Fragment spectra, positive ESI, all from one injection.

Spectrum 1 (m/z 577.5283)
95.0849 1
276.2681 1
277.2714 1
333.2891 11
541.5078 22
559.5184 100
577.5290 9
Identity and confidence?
Best ion formula, uncertain: C36H69N2O3+. Retention time: 20.6 min.
Peak assignments: 333.2891 C21H37N2O+ | 541.5078 C36H65N2O+ loss of 2 H2O | 559.5184 C36H67N2O2+ loss of H2O | 577.5290 precursor
Possible structures for C36H68N2O3 [M+H]+ (probability): 0.21 2,3-bis(2-hydroxypentadecylamino)phenol, CCCCCCCCCCCCCC(O)CNc1cccc(O)c1NCC(O)CCCCCCCCCCCCC | 0.79 something else

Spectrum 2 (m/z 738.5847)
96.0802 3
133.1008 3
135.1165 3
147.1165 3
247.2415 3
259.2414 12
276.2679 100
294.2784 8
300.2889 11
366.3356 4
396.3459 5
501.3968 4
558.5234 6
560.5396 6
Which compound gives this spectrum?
C43H80NO8+; most likely C43H79NO8 as [M+H]+. No structure assigned. Likely class: Sphingolipids. Retention time: 20.6 min.
Peak assignments: 259.2414 C19H31+ | 276.2679 C19H34N+ | 294.2784 C19H36NO+ | 300.2889 C18H38NO2+ | 366.3356 C23H44NO2+ | 396.3459 C24H46NO3+ | 558.5234 C37H68NO2+ | 560.5396 C37H70NO2+

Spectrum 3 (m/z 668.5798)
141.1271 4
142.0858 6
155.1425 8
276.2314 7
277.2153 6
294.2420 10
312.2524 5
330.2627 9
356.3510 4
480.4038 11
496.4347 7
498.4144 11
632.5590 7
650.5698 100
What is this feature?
Ion formula C40H78NO6+; adduct and structure open. Retention time: 21.2 min.
Peak assignments: 142.0858 C7H12NO2+ | 155.1425 C10H19O+ | 276.2314 C18H30NO+ | 277.2153 C18H29O2+ | 294.2420 C18H32NO2+ | 312.2524 C18H34NO3+ | 330.2627 C18H36NO4+ | 480.4038 C29H54NO4+ | 496.4347 C30H58NO4+ | 498.4144 C29H56NO5+ | 632.5590 C40H74NO4+ loss of 2 H2O | 650.5698 C40H76NO5+ loss of H2O

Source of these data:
Source given for the study: soil microbial community
MS platform: LTQ Orbitrap Velos Pro
Study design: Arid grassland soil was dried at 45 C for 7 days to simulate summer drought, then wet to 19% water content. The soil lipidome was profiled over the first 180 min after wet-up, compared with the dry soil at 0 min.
Material: arid grassland soil
Method: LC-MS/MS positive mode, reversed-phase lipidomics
Treatment: dry soil, no rewetting
Time: 0 min after wet-up
Study: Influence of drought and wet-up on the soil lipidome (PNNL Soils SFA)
